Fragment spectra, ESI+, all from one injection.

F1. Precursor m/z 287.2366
81.0700	7	C6H9+
95.0856	7	C7H11+
109.1014	7	C8H13+
119.0853	5	C9H11+
121.1013	8	C9H13+
133.1013	5	C10H13+
159.1171	6	C12H15+
195.1377	6
196.1415	18
203.1792	5	C15H23+
205.1590	7	C14H21O+
229.1953	23	C17H25+
231.1749	9	C16H23O+
243.2109	19	C18H27+
245.1902	10	C17H25O+
269.2261	28	C20H29+
270.1780	18
287.2361	100	C20H31O+ precursor
Which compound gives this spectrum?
Ion formula C20H31O+; adduct and structure open. Elutes at 9.8 min.

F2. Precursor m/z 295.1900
83.0858	30	C6H11+
85.0286	38	C4H5O2+
97.1013	16	C7H13+
101.0235	44	C4H5O3+
133.1014	27	C10H13+
137.0599	30	C8H9O2+
153.0549	19	C8H9O3+
165.0549	36	C9H9O3+
175.1120	39	C12H15O+
179.1069	38	C11H15O2+
183.0655	27	C9H11O4+
193.1226	82	C12H17O2+
211.1331	16	C12H19O3+
221.1177	100	C13H17O3+
239.1282	53	C13H19O4+
249.1851	23	C16H25O2+
267.1956	67	C16H27O3+
295.1915	25	C17H27O4+ precursor
Best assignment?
Ion formula C17H27O4+; adduct and structure open. Elutes at 9.7 min.

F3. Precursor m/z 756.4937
81.0701	7	C6H9+
83.0857	3
85.1014	7	C6H13+
95.0857	15	C7H11+
97.1013	4
109.0284	2
109.1013	8	C8H13+
111.1171	3
123.1171	4	C9H15+
137.1326	3
191.0011	3
211.2060	14	C14H27O+
229.2162	5	C14H29O2+
285.2423	100	C17H33O3+
437.2217	2
447.3466	2
495.4413	35	C31H59O4+
511.2578	10	C23H43O10S+
Best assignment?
Level 3: SQDG 14:0_14:0 | C37H70O12S | [M+NH4]+. Branching and the place of the chain on the backbone are not determined. Elutes at 10.2 min.

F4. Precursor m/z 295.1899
83.0856	11	C6H11+
85.0285	82	C4H5O2+
101.0233	41	C4H5O3+
119.0855	5	C9H11+
121.1011	8	C9H13+
133.1011	13	C10H13+
137.0597	8	C8H9O2+
139.1117	24	C9H15O+
161.0961	12	C11H13O+
165.0546	13	C9H9O3+
175.1118	37	C12H15O+
179.1066	10	C11H15O2+
193.1223	34	C12H17O2+
195.1743	5	C13H23O+
203.1066	14
221.1173	100	C13H17O3+
239.1277	21	C13H19O4+
295.1897	20	C17H27O4+ precursor
Annotation?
Ion C17H27O4+, likely [M+H]+ of C17H26O4; structure open. Elutes at 9.6 min.

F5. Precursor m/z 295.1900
85.0286	81	C4H5O2+
109.1014	29	C8H13+
121.1012	25	C9H13+
133.1013	59	C10H13+
137.0599	28	C8H9O2+
147.1169	37	C11H15+
161.0964	26	C11H13O+
175.1120	41	C12H15O+
177.1275	28	C12H17O+
179.1069	27	C11H15O2+
193.1225	74	C12H17O2+
199.1482	29	C15H19+
203.1068	46
209.1174	60	C12H17O3+
221.1176	76	C13H17O3+
249.1851	30	C16H25O2+
277.1801	100	C17H25O3+
295.1903	64	C17H27O4+ precursor
Which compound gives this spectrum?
Ion formula C17H27O4+; adduct and structure open. Elutes at 10.0 min.

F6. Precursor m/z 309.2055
83.0857	18	C6H11+
115.0390	100	C5H7O3+
123.0441	13	C7H7O2+
133.1012	31	C10H13+
137.0598	39	C8H9O2+
147.1169	16	C11H15+
151.1119	16	C10H15O+
153.0548	16	C8H9O3+
165.0548	42	C9H9O3+
175.1119	27	C12H15O+
179.1068	32	C11H15O2+
193.1224	89	C12H17O2+
197.0809	15	C10H13O4+
221.1175	46	C13H17O3+
239.1279	13	C13H19O4+
249.1850	21	C16H25O2+
253.1434	23	C14H21O4+
281.2109	52	C17H29O3+
Annotation?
Ion formula C18H29O4+; adduct and structure open. Elutes at 10.3 min.

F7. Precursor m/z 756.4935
81.0701	7	C6H9+
83.0857	3
85.1014	6	C6H13+
95.0856	12	C7H11+
97.1013	3
109.0287	2
109.1012	8	C8H13+
111.1169	4
123.1167	4
127.0392	2
137.1325	2
191.0011	3
211.2058	13	C14H27O+
229.2161	4
285.2422	100	C17H33O3+
437.2202	3
495.4413	38	C31H59O4+
511.2572	10	C23H43O10S+
What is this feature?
[M+NH4]+ of SQDG 14:0_14:0, C37H70O12S (rule-based lipid annotation). Elutes at 9.8 min.

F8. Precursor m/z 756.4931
81.0701	7	C6H9+
83.0856	3
85.1015	7	C6H13+
95.0857	14	C7H11+
97.1013	4
109.0288	2
109.1014	7	C8H13+
111.1169	3
123.1169	4	C9H15+
184.0736	3
191.0004	3
211.2061	13	C14H27O+
229.2164	4	C14H29O2+
285.2423	100	C17H33O3+
437.2216	3
447.3476	2
495.4417	34	C31H59O4+
511.2582	10	C23H43O10S+
What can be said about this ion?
[M+NH4]+ of SQDG 14:0_14:0, C37H70O12S (rule-based lipid annotation). Elutes at 10.6 min.

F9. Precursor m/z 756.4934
81.0700	7	C6H9+
83.0857	3
85.1014	7	C6H13+
95.0856	13	C7H11+
97.1013	4	C7H13+
99.0440	1
109.1013	7	C8H13+
111.1172	4
123.1170	5	C9H15+
137.1324	2
191.0003	3
211.2059	14	C14H27O+
229.2172	4
285.2422	100	C17H33O3+
437.2161	3
447.3454	1
495.4412	41	C31H59O4+
511.2577	10	C23H43O10S+
Which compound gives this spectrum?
sulfoquinovosyldiacylglycerol; SQDG 14:0_14:0; C37H70O12S; [M+NH4]+. Elutes at 9.9 min.

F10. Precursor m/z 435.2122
115.0755	26	C6H11O2+
141.0888	1
146.9819	29	C2H5NaO4P+
203.0445	7	C6H13NaO4P+
221.0553	12	C6H15NaO5P+
321.1439	100	C12H27NaO6P+
367.1534	1
435.2135	6	C18H37NaO8P+ precursor
What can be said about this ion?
Ion C18H37NaO8P+, likely [M+Na]+ of C18H37O8P; structure open. Likely class: Organic phosphoric acids and derivatives. Elutes at 10.2 min.
Chance of each structure for C18H37O8P [M+Na]+: bis(2-butoxyethyl) 2-(4-oxobutoxy)ethyl phosphate, CCCCOCCOP(=O)(OCCOCCCC)OCCOCCCC=O: 0.11; CCCCOCCOP(=O)(OCCOCCCC)OCCOC(=O)CCC (in silico): 0.08; CCCCOCCOP(=O)(OCCOCCCC)OCCOC(=O)C(C)C (in silico): 0.03; something else: 0.78

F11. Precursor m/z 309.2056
115.0391	38	C5H7O3+
121.1014	20	C9H13+
123.0806	31	C8H11O+
133.1013	16	C10H13+
137.0599	100	C8H9O2+
147.1170	15	C11H15+
163.1118	13	C11H15O+
165.0548	22	C9H9O3+
175.1119	16	C12H15O+
179.1069	20	C11H15O2+
193.1225	52	C12H17O2+
221.1175	23	C13H17O3+
249.1852	23	C16H25O2+
251.1644	16	C15H23O3+
253.1433	15	C14H21O4+
277.1798	35	C17H25O3+
281.2111	28	C17H29O3+
295.1902	21	C17H27O4+
What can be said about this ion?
Ion formula C18H29O4+; adduct and structure open. Elutes at 10.0 min.

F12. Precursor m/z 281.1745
95.0857	6	C7H11+
109.1013	7	C8H13+
113.0598	7	C6H9O2+
119.0856	5	C9H11+
123.0805	15	C8H11O+
133.1013	6	C10H13+
145.0861	12	C7H13O3+
147.1170	8	C11H15+
165.0913	100	C10H13O2+
175.1120	58	C12H15O+
183.1018	16	C10H15O3+
189.1275	11	C13H17O+
207.1382	19	C13H19O2+
217.1227	5	C14H17O2+
221.1539	23	C14H21O2+
225.1123	6	C12H17O4+
249.1487	53	C15H21O3+
281.1745	49	C16H25O4+ precursor
Identity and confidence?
Ion C16H25O4+, likely [M+H]+ of C16H24O4; structure open. Elutes at 10.0 min.

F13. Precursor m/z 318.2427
81.0701	26	C6H9+
119.0857	14	C9H11+
145.1012	10	C11H13+
159.1171	82	C12H15+
176.1072	18	C11H14NO+
186.1278	8	C13H16N+
190.1228	9	C12H16NO+
192.1385	18	C12H18NO+
204.1386	20	C13H18NO+
213.1645	10	C16H21+
218.1543	12	C14H20NO+
219.1621	12	C14H21NO+•
220.1700	13	C14H22NO+
244.1698	11	C16H22NO+
258.1852	11	C17H24NO+
268.2054	8	C19H26N+
300.2320	100	C20H30NO+
318.2431	12	C20H32NO2+ precursor
Best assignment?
Ion C20H32NO2+, likely [M+H]+ of C20H31NO2; structure open. Elutes at 10.1 min.

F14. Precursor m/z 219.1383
105.0700	8	C8H9+
107.0857	6	C8H11+
119.0856	11	C9H11+
121.1014	5	C9H13+
131.0856	19	C10H11+
133.1013	9	C10H13+
145.1014	30	C11H13+
147.1171	7	C11H15+
159.1170	16	C12H15+
161.1329	5	C12H17+
163.1120	6	C11H15O+
173.1327	73	C13H17+
175.1484	7	C13H19+
177.0914	8	C11H13O2+
191.1433	14	C13H19O+
201.1640	10
204.1148	6
219.1384	100	C14H19O2+ precursor
Annotation?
Ion formula C14H19O2+; adduct and structure open. Elutes at 9.6 min.

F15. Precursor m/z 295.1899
83.0857	25	C6H11+
85.0286	32	C4H5O2+
101.0234	22	C4H5O3+
109.1013	20	C8H13+
121.1012	18	C9H13+
133.1012	25	C10H13+
137.0598	21	C8H9O2+
161.0962	36	C11H13O+
165.0550	17	C9H9O3+
165.0912	100	C10H13O2+
175.1120	29	C12H15O+
179.1069	23	C11H15O2+
193.1224	46	C12H17O2+
221.1173	64	C13H17O3+
239.1277	31	C13H19O4+
267.1952	19	C16H27O3+
277.1799	19	C17H25O3+
295.1899	21	C17H27O4+ precursor
What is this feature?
Ion formula C17H27O4+; adduct and structure open. Elutes at 9.9 min.

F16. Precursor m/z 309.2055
83.0857	15	C6H11+
115.0390	100	C5H7O3+
119.0855	13	C9H11+
133.1012	31	C10H13+
137.0597	38	C8H9O2+
147.1169	15	C11H15+
151.1119	15	C10H15O+
153.0547	16	C8H9O3+
165.0548	43	C9H9O3+
175.1119	23	C12H15O+
179.1068	31	C11H15O2+
193.1224	92	C12H17O2+
197.0809	16	C10H13O4+
221.1175	49	C13H17O3+
239.1279	14	C13H19O4+
249.1849	22	C16H25O2+
253.1434	26	C14H21O4+
281.2109	53	C17H29O3+
Best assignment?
Ion formula C18H29O4+; adduct and structure open. Elutes at 9.9 min.

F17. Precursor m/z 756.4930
81.0702	7	C6H9+
83.0858	3
85.1014	7	C6H13+
95.0856	14	C7H11+
97.1014	4	C7H13+
109.1014	7	C8H13+
111.1167	4	C8H15+
123.1168	5	C9H15+
127.0394	1
137.1327	2
191.0014	3
193.1950	1
211.2059	13	C14H27O+
229.2167	4	C14H29O2+
285.2423	100	C17H33O3+
437.2220	1
495.4412	36	C31H59O4+
511.2571	8	C23H43O10S+
Which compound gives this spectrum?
Head-group and chain ions give sulfoquinovosyldiacylglycerol: SQDG 14:0_14:0, C37H70O12S, [M+NH4]+. Branching and the place of the chain on the backbone are not determined. Elutes at 9.6 min.

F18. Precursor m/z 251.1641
105.0699	3
107.0855	3
109.1013	4
119.0857	5	C9H11+
121.1012	4
123.0805	10	C8H11O+
131.0857	8	C10H11+
133.1012	4
145.1013	12	C11H13+
147.1170	6	C11H15+
159.1171	5	C12H15+
173.1327	48	C13H17+
177.0911	4	C11H13O2+
187.1481	3
191.1432	13	C13H19O+
219.1384	100	C14H19O2+
233.1540	4
251.1639	12	C15H23O3+ precursor
Identity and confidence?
Ion C15H23O3+, likely [M+H]+ of C15H22O3; structure open. Elutes at 9.6 min.
Chance of each structure for C15H22O3 [M+H]+: C=C1C2CCC(C)(C)C1CCC(=O)C2C(=O)OC: 0.06; 3-(2-adamantyl)-2-(methoxymethyl)prop-2-enoic acid, COCC(=CC1C2CC3CC(C2)CC1C3)C(=O)O: 0.04; something else: 0.90

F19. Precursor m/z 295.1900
83.0857	44	C6H11+
97.1014	25	C7H13+
101.0235	49	C4H5O3+
119.0858	19	C9H11+
123.0441	25	C7H7O2+
133.1013	39	C10H13+
137.0599	38	C8H9O2+
153.0549	26	C8H9O3+
165.0549	47	C9H9O3+
175.1120	38	C12H15O+
179.1069	49	C11H15O2+
183.0654	35	C9H11O4+
193.1225	100	C12H17O2+
211.1332	24	C12H19O3+
221.1176	82	C13H17O3+
239.1281	61	C13H19O4+
249.1851	31	C16H25O2+
267.1955	81	C16H27O3+
Annotation?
Ion formula C17H27O4+; adduct and structure open. Elutes at 10.3 min.

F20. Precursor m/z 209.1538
81.0701	19	C6H9+
84.9600	18
93.0700	40	C7H9+
95.0857	25	C7H11+
107.0857	81	C8H11+
109.1013	34	C8H13+
117.9595	18
121.1014	40	C9H13+
123.1169	24	C9H15+
135.0807	16	C9H11O+
135.1167	27	C10H15+
149.0965	20	C10H13O+
149.1326	34	C11H17+
153.0913	40	C9H13O2+
163.1485	54	C12H19+
167.1070	15	C10H15O2+
191.1434	21	C13H19O+
209.1538	100	C13H21O2+ precursor
Best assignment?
Ion formula C13H21O2+; adduct and structure open. Elutes at 9.8 min.

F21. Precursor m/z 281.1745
95.0857	5	C7H11+
107.0856	8	C8H11+
109.1014	9	C8H13+
119.0856	7	C9H11+
121.1013	7	C9H13+
123.0803	6	C8H11O+
133.1013	6	C10H13+
147.0806	5	C10H11O+
161.0963	9	C11H13O+
165.0916	9	C10H13O2+
179.1069	34	C11H15O2+
189.0913	7
207.1018	26	C12H15O3+
225.0759	5
225.1110	6
235.1696	100	C15H23O2+
263.1640	26	C16H23O3+
281.1733	32	C16H25O4+ precursor
Best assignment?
Ion C16H25O4+, likely [M+H]+ of C16H24O4; structure open. Elutes at 9.8 min.

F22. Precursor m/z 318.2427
81.0701	21	C6H9+
119.0856	12	C9H11+
145.1012	8	C11H13+
159.1170	68	C12H15+
176.1072	15	C11H14NO+
186.1278	6	C13H16N+
190.1228	8	C12H16NO+
192.1384	14	C12H18NO+
204.1385	16	C13H18NO+
213.1644	8	C16H21+
218.1542	9	C14H20NO+
219.1621	11	C14H21NO+•
220.1699	12	C14H22NO+
244.1697	8	C16H22NO+
258.1852	10	C17H24NO+
268.2052	6	C19H26N+
300.2318	100	C20H30NO+
318.2428	18	C20H32NO2+ precursor
Best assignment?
Ion C20H32NO2+, likely [M+H]+ of C20H31NO2; structure open. Elutes at 9.8 min.

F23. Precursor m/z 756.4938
81.0702	7	C6H9+
83.0858	3
85.1014	7	C6H13+
95.0857	14	C7H11+
97.1013	4	C7H13+
109.0288	2
109.1013	8	C8H13+
111.1169	3
123.1169	4
137.1327	3
191.0020	3
211.2058	15	C14H27O+
229.2169	4
285.2424	100	C17H33O3+
437.2195	3
447.3495	3
495.4418	40	C31H59O4+
511.2573	11	C23H43O10S+
Annotation?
Head-group and chain ions give sulfoquinovosyldiacylglycerol: SQDG 14:0_14:0, C37H70O12S, [M+NH4]+. The spectrum gives chain length, not branching or attachment site. Elutes at 10.0 min.

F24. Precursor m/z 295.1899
85.0650	11	C5H9O+
95.0857	12	C7H11+
105.0700	21	C8H9+
109.1014	12	C8H13+
115.0392	19	C5H7O3+
119.0857	13	C9H11+
147.0806	12	C10H11O+
161.0964	17	C11H13O+
165.0913	27	C10H13O2+
179.1068	47	C11H15O2+
189.0912	21
207.1018	40	C12H15O3+
221.1177	24	C13H17O3+
221.1526	13
235.1696	100	C15H23O2+
239.1279	25	C13H19O4+
263.1645	47	C16H23O3+
295.1897	25	C17H27O4+ precursor
Annotation?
Ion C17H27O4+, likely [M+H]+ of C17H26O4; structure open. Elutes at 10.4 min.

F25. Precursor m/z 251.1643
93.0700	1
95.0493	2
95.0856	1
107.0857	1
109.1012	1
121.1013	1
123.0803	1
123.1169	2
139.0391	18	C7H7O3+
153.0913	1
173.1325	1
177.0912	2
191.1429	1
195.1018	92	C11H15O3+
209.1170	2
219.1384	1
233.1542	2
251.1644	100	C15H23O3+ precursor
Which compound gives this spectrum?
Ion formula C15H23O3+; adduct and structure open. Likely class: Benzene and substituted derivatives. Elutes at 9.7 min.

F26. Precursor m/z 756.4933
81.0701	7	C6H9+
83.0858	3
85.1013	6	C6H13+
95.0856	15	C7H11+
97.1012	4
109.0283	2
109.1014	8	C8H13+
111.1171	3
123.1170	4	C9H15+
137.1324	2
191.0010	4
211.2061	13	C14H27O+
229.2171	4	C14H29O2+
285.2424	100	C17H33O3+
437.2215	3
447.3485	2
495.4416	41	C31H59O4+
511.2574	11	C23H43O10S+
Best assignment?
Head-group and chain ions give sulfoquinovosyldiacylglycerol: SQDG 14:0_14:0, C37H70O12S, [M+NH4]+. The spectrum gives chain length, not branching or attachment site. Elutes at 10.3 min.

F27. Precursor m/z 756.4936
81.0701	9	C6H9+
83.0856	3
85.1014	8	C6H13+
95.0856	13	C7H11+
97.1013	3
109.1014	7	C8H13+
111.1170	3
123.1168	5	C9H15+
127.0390	2
137.1326	3
191.0010	3
211.2059	13	C14H27O+
229.2164	4	C14H29O2+
285.2424	100	C17H33O3+
437.2210	3
447.3470	2
495.4414	38	C31H59O4+
511.2580	10	C23H43O10S+
Identity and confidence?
[M+NH4]+ of SQDG 14:0_14:0, C37H70O12S (rule-based lipid annotation). The spectrum gives chain length, not branching or attachment site. Elutes at 9.7 min.

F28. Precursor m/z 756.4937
81.0702	6	C6H9+
83.0857	4
85.1014	7	C6H13+
95.0856	14	C7H11+
97.1014	5	C7H13+
109.0285	2
109.1013	8	C8H13+
111.1168	4	C8H15+
123.1168	4	C9H15+
137.1324	3
184.0733	2
191.0012	3
211.2061	13	C14H27O+
229.2162	4	C14H29O2+
285.2424	100	C17H33O3+
437.2224	3
495.4416	38	C31H59O4+
511.2580	10	C23H43O10S+
What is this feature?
Lipid: SQDG 14:0_14:0 (C37H70O12S, [M+NH4]+). Elutes at 10.5 min.

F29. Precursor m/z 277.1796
95.0857	18	C7H11+
99.0442	50	C5H7O2+
107.0856	8	C8H11+
109.1013	12	C8H13+
119.0856	7	C9H11+
121.1013	12	C9H13+
123.0808	8	C8H11O+
123.1165	7	C9H15+
133.1012	7	C10H13+
135.1169	7	C10H15+
149.1325	6	C11H17+
159.1169	7	C12H15+
179.1068	12	C11H15O2+
201.1637	7	C15H21+
235.1696	73	C15H23O2+
245.1178	6
259.2060	10
277.1798	100	C17H25O3+ precursor
What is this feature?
Ion formula C17H25O3+; adduct and structure open. Elutes at 9.8 min.

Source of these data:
Organism or sample type: Pseudo-nitzschia delicatissima
Mass spectrometer: Q-Exactive
Preparation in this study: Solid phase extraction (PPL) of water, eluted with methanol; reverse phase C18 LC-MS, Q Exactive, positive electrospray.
Extract: filtered (DOM)
Material: culture dissolved organic matter
Study: Pseudonitzschia Metabolomes
Tags: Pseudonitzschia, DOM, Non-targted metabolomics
